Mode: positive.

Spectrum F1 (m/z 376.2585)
57.070 (32.3%) "C4H9+"
125.071 (3.7%) "C6H9N2O+"
126.055 (3.4%) "C6H8NO2+"
208.144 (1.8%) "C11H18N3O+ (C10H16O2 lost)"
209.128 (9.5%) "C11H17N2O2+ (C10H17NO lost)"
218.129 (3.8%) "C12H16N3O+ (C9H18O2 lost)"
219.113 (2.2%) "C12H15N2O2+ (C9H19NO lost)"
275.175 (6.9%) "C16H23N2O2+ (C5H11NO lost)"
292.202 (8.1%) "C16H26N3O2+ (C5H8O lost)"
293.186 (7.5%) "C16H25N2O3+ (C5H9N lost)"
302.186 (16.5%) "C17H24N3O2+ (C4H10O lost)"
376.259 (100.0%) "C21H34N3O3+ (precursor)"
Result: Composition C21H34N3O3+; not identified further. Likely class: Benzene and substituted derivatives. Eluted at 2.8 min.

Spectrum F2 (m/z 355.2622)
55.055 (8.6%) "C4H7+"
67.054 (15.4%) "C5H7+"
79.054 (8.2%) "C6H7+"
81.070 (24.6%) "C6H9+"
91.054 (8.8%) "C7H7+"
93.070 (14.7%) "C7H9+"
95.085 (22.1%) "C7H11+"
105.070 (15.3%) "C8H9+"
107.085 (15.8%) "C8H11+"
109.101 (12.4%) "C8H13+"
119.085 (14.8%) "C9H11+"
121.101 (9.8%) "C9H13+"
131.085 (8.5%) "C10H11+"
133.101 (12.9%) "C10H13+"
145.101 (12.8%) "C11H13+"
147.117 (10.8%) "C11H15+"
159.117 (11.8%) "C12H15+ (C12H20O2 lost)"
161.132 (7.0%) "C12H17+ (C12H18O2 lost)"
199.148 (7.9%) "C15H19+ (C9H16O2 lost)"
213.164 (9.4%) "C16H21+ (C8H14O2 lost)"
263.237 (8.5%) "C18H31O+ (C6H4O lost)"
355.262 (100.0%) "C24H35O2+ (precursor)"
Result: Composition C24H35O2+; not identified further. Likely class: Steroids and steroid derivatives. Eluted at 2.9 min.

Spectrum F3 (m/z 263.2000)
55.054 (30.4%) "C4H7+"
67.054 (32.9%) "C5H7+ (C12H20O2 lost)"
69.070 (16.4%) "C5H9+ (C12H18O2 lost)"
79.054 (55.8%) "C6H7+ (C11H20O2 lost)"
81.070 (39.3%) "C6H9+ (C11H18O2 lost)"
91.054 (69.9%) "C7H7+ (C10H20O2 lost)"
93.070 (81.4%) "C7H9+ (C10H18O2 lost)"
95.085 (23.7%) "C7H11+ (C10H16O2 lost)"
105.070 (72.4%) "C8H9+ (C9H18O2 lost)"
107.085 (30.7%) "C8H11+ (C9H16O2 lost)"
117.070 (16.5%) "C9H9+ (C8H18O2 lost)"
119.085 (70.4%) "C9H11+ (C8H16O2 lost)"
121.101 (20.9%) "C9H13+ (C8H14O2 lost)"
131.085 (20.8%) "C10H11+ (C7H16O2 lost)"
133.101 (50.3%) "C10H13+ (C7H14O2 lost)"
147.117 (31.4%) "C11H15+ (C6H12O2 lost)"
161.096 (22.0%) "C11H13O+ (C6H14O lost)"
161.132 (23.9%) "C12H17+ (C5H10O2 lost)"
175.111 (20.9%) "C12H15O+ (C5H12O lost)"
193.122 (19.1%) "C12H17O2+ (C5H10 lost)"
245.190 (23.0%) "C17H25O+ (H2O lost)"
263.200 (100.0%) "C17H27O2+ (precursor)"
Result: Composition C17H27O2+; not identified further. Eluted at 2.9 min.

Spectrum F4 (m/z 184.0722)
60.081 (13.2%) "C3H10N+ (C2H5O4P lost)"
71.073 (6.1%)
72.081 (5.6%) "C4H10N+ (CH5O4P lost)"
86.096 (67.4%) "C5H12N+ (H3PO4 lost)"
98.984 (9.1%) "H4O4P+ (C5H11N lost)"
104.107 (2.9%) "C5H14NO+ (HPO3 lost)"
125.000 (54.5%) "C2H6O4P+ (C3H9N lost)"
184.073 (100.0%) "C5H15NO4P+ (precursor)"
Result: Composition C5H15NO4P+; not identified further. Possibly formed in the source. Eluted at 2.9 min.

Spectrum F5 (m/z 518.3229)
60.081 (18.4%) "C3H10N+"
71.073 (7.3%)
86.096 (58.7%) "C5H12N+"
98.984 (4.9%)
104.107 (95.6%) "C5H14NO+"
125.000 (35.1%)
184.073 (100.0%)
500.313 (6.0%)
518.323 (23.4%) "C24H50NNaO7P+ (precursor)"
Result: Composition C24H50NNaO7P+; not identified further. Likely class: Glycerophospholipids. Another ion of the same compound would help confirm this. Eluted at 2.8 min.

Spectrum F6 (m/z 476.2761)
62.059 (17.1%)
62.062 (12.2%)
67.053 (18.7%)
67.057 (11.1%)
69.068 (7.1%)
79.052 (12.3%)
81.068 (18.3%)
81.073 (6.8%)
86.094 (30.2%)
91.052 (6.9%)
93.068 (16.7%)
95.083 (16.2%)
98.982 (8.2%)
107.083 (9.6%)
109.099 (8.0%)
121.099 (9.1%)
124.997 (9.6%)
163.015 (10.6%) "C5H8O4P+"
261.221 (6.0%) "C18H29O+"
304.263 (8.7%) "C20H34NO+ (C3H9O6P lost)"
335.258 (100.0%) "C21H35O3+ (C2H8NO4P lost)"
458.265 (6.2%) "C23H41NO6P+ (H2O lost)"
Result: Level 3: LPE 18:3 | C23H42NO7P | [M+H]+. Eluted at 2.8 min.

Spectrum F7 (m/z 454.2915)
57.034 (5.5%) "C3H5O+"
57.070 (24.9%) "C4H9+"
62.060 (17.2%) "C2H8NO+"
67.054 (4.8%) "C5H7+"
69.070 (4.1%) "C5H9+"
71.086 (15.3%) "C5H11+"
81.070 (6.8%) "C6H9+"
83.085 (4.8%) "C6H11+"
85.101 (8.4%) "C6H13+"
95.085 (9.5%) "C7H11+"
98.984 (4.2%) "H4O4P+"
109.101 (4.6%) "C8H13+"
155.010 (4.3%) "C3H8O5P+"
282.279 (8.3%) "C18H36NO+ (C3H9O6P lost)"
313.273 (100.0%) "C19H37O3+ (C2H8NO4P lost)"
393.240 (4.9%) "C19H38O6P+ (C2H7NO lost)"
Result: [M+H]+ of LPE 16:0, C21H44NO7P (rule-based lipid annotation). Eluted at 2.9 min.

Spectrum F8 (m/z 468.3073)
60.081 (15.6%) "C3H10N+"
71.073 (5.1%)
86.096 (48.3%) "C5H12N+"
104.107 (77.6%) "C5H14NO+"
125.000 (27.3%) "C2H6O4P+"
184.073 (100.0%) "C5H15NO4P+"
450.297 (5.6%) "C22H45NO6P+ (H2O lost)"
468.308 (21.0%) "C22H47NO7P+ (precursor)"
Result: [M+H]+ of LPC 14:0, C22H46NO7P (rule-based lipid annotation). Eluted at 2.8 min.

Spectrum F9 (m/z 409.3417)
67.054 (7.4%) "C5H7+"
81.070 (5.9%) "C6H9+"
84.081 (100.0%) "C5H10N+"
95.085 (4.4%) "C7H11+"
113.000 (13.4%)
129.102 (27.8%) "C6H13N2O+"
130.086 (23.3%) "C6H12NO2+"
147.113 (8.5%) "C6H15N2O2+"
169.026 (9.5%)
409.342 (51.3%) "C24H45N2O3+ (precursor)"
Result: Likely formula C24H44N2O3 ([M+H]+, ion C24H45N2O3+). Likely class: Carboxylic acids and derivatives. Eluted at 2.8 min.

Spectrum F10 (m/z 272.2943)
57.070 (20.5%) "C4H9+"
62.060 (19.1%) "C2H8NO+"
71.086 (10.9%) "C5H11+"
85.101 (5.4%) "C6H13+ (C11H25NO lost)"
226.252 (0.9%) "C15H32N+ (C2H6O lost)"
272.294 (100.0%) "C17H38NO+ (precursor)"
Result: Composition C17H38NO+; not identified further. Eluted at 2.8 min.

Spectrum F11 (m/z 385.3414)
57.070 (6.4%) "C4H9+"
67.054 (5.7%) "C5H7+"
81.070 (5.8%) "C6H9+"
84.081 (100.0%) "C5H10N+"
95.085 (5.9%) "C7H11+"
129.102 (32.9%) "C6H13N2O+"
130.086 (24.3%) "C6H12NO2+"
147.113 (9.9%) "C6H15N2O2+"
367.336 (4.5%)
385.343 (56.5%) "C22H45N2O3+ (precursor)"
Result: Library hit: Lys-C16:0; C22H44N2O3; [M+H]+; CCCCCCCCCCCCCCCC(=O)NC(CCCCN)C(=O)O. The spectrum does not separate it from CCCCCCCCCCCCCCCC(=O)NCCCCC(N)C(=O)O. Compound class: Carboxylic acids and derivatives. Eluted at 2.8 min.

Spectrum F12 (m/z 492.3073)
60.081 (15.8%) "C3H10N+"
71.073 (4.9%)
86.096 (50.1%) "C5H12N+"
104.107 (87.3%) "C5H14NO+"
125.000 (28.0%) "C2H6O4P+"
184.073 (100.0%) "C5H15NO4P+"
474.297 (5.9%) "C24H45NO6P+ (H2O lost)"
492.308 (25.0%) "C24H47NO7P+ (precursor)"
Result: [M+H]+ of LPC 16:2, C24H46NO7P (rule-based lipid annotation). Eluted at 2.8 min.

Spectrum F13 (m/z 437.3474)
55.054 (4.0%) "C4H7+"
57.070 (4.1%) "C4H9+"
60.056 (8.3%)
67.054 (11.0%) "C5H7+"
69.070 (4.0%) "C5H9+"
70.065 (54.5%) "C4H8N+"
71.049 (3.2%) "C4H7O+"
72.081 (5.1%) "C4H10N+"
81.070 (10.3%) "C6H9+"
93.070 (3.2%) "C7H9+"
95.085 (8.1%) "C7H11+"
112.087 (13.9%) "C5H10N3+"
113.000 (10.4%)
115.086 (7.5%) "C5H11N2O+"
116.070 (18.2%) "C5H10NO2+"
130.097 (4.8%) "C5H12N3O+"
158.092 (23.2%) "C6H12N3O2+"
169.026 (7.1%)
175.119 (13.0%) "C6H15N4O2+"
376.259 (18.6%)
378.300 (3.9%) "C23H40NO3+ (CH5N3 lost)"
437.348 (100.0%) "C24H45N4O3+ (precursor)"
Result: Likely formula C24H44N4O3 ([M+H]+, ion C24H45N4O3+). Likely class: Carboxylic acids and derivatives. Eluted at 2.8 min.

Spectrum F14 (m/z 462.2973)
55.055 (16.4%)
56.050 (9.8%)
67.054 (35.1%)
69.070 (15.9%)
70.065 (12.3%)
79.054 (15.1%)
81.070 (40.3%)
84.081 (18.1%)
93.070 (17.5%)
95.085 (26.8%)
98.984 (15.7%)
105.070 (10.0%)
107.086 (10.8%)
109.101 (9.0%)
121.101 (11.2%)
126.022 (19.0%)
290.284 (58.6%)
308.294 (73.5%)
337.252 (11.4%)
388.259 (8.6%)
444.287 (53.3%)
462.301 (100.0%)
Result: Not annotated. Eluted at 2.9 min.

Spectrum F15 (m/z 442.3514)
60.081 (10.5%) "C3H10N+"
81.070 (4.1%) "C6H9+"
84.081 (4.8%) "C5H10N+"
85.028 (100.0%) "C4H5O2+"
95.085 (4.3%) "C7H11+"
442.352 (62.5%) "C25H48NO5+ (precursor)"
Result: CAR 18:1;O, C25H47NO5, [M+H]+; acylcarnitine by its class-specific fragments. Eluted at 2.8 min.

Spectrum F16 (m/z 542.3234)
60.081 (15.4%) "C3H10N+"
71.073 (6.2%)
86.096 (52.0%) "C5H12N+"
104.107 (74.1%) "C5H14NO+"
125.000 (31.1%) "C2H6O4P+"
184.073 (100.0%) "C5H15NO4P+"
542.323 (13.9%) "C28H49NO7P+ (precursor)"
Result: LPC 20:5, C28H48NO7P, [M+H]+; lysophosphatidylcholine by its class-specific fragments. Eluted at 2.8 min.

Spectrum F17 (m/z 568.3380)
60.081 (16.6%) "C3H10N+"
71.073 (6.8%)
86.096 (54.0%) "C5H12N+"
98.984 (5.0%) "H4O4P+"
104.107 (84.5%) "C5H14NO+"
125.000 (31.0%) "C2H6O4P+"
184.073 (100.0%) "C5H15NO4P+"
550.329 (4.4%) "C30H49NO6P+ (H2O lost)"
568.339 (15.4%) "C30H51NO7P+ (precursor)"
Result: Fragments are those of a lysophosphatidylcholine. Mass fits LPC 22:6, C30H50NO7P, as [M+H]+. Eluted at 2.9 min.

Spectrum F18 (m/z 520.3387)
60.081 (10.6%) "C3H10N+"
71.073 (4.2%)
86.096 (43.8%) "C5H12N+"
104.107 (25.4%) "C5H14NO+"
125.000 (28.9%) "C2H6O4P+"
184.073 (100.0%) "C5H15NO4P+"
520.339 (6.7%) "C26H51NO7P+ (precursor)"
Result: Level 3: LPC 18:2 | C26H50NO7P | [M+H]+. Eluted at 2.9 min.

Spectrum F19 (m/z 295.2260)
55.018 (20.2%) "C3H3O+"
55.055 (43.6%) "C4H7+"
67.054 (71.3%) "C5H7+"
69.070 (28.9%) "C5H9+"
71.086 (43.4%) "C5H11+"
79.054 (43.0%) "C6H7+"
81.070 (66.1%) "C6H9+"
83.085 (25.9%) "C6H11+"
91.054 (30.9%) "C7H7+"
93.070 (45.6%) "C7H9+"
95.085 (45.6%) "C7H11+"
97.101 (24.5%) "C7H13+ (C11H18O3 lost)"
99.080 (22.2%) "C6H11O+ (C12H20O2 lost)"
105.070 (23.7%) "C8H9+ (C10H22O3 lost)"
107.085 (30.3%) "C8H11+ (C10H20O3 lost)"
109.101 (23.0%) "C8H13+ (C10H18O3 lost)"
121.101 (22.3%) "C9H13+ (C9H18O3 lost)"
125.096 (18.8%) "C8H13O+ (C10H18O2 lost)"
133.101 (19.9%) "C10H13+ (C8H18O3 lost)"
151.112 (29.6%) "C10H15O+ (C8H16O2 lost)"
277.216 (100.0%) "C18H29O2+ (H2O lost)"
295.227 (41.5%) "C18H31O3+ (precursor)"
Result: Composition C18H31O3+; not identified further. Eluted at 2.8 min.

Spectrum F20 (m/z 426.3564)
60.081 (10.8%) "C3H10N+"
85.028 (100.0%) "C4H5O2+"
426.357 (56.3%) "C25H48NO4+ (precursor)"
Result: Composition C25H48NO4+; not identified further. Likely class: Fatty Acyls. Eluted at 2.9 min.

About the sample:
Sample origin: Mus musculus
Acquired on: Q Exactive
Study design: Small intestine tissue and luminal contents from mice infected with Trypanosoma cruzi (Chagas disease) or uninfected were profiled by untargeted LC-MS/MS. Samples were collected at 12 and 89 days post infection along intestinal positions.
Run details: health: healthy; treatment: uninfected control; distance from anus: 35 cm; method: C8 reverse phase, positive mode, Q Exactive ddMS2; time: 12 days post infection; setting: jejunum; material: small intestine tissue
Data set: Mice GIMap Small-Intestine Positive
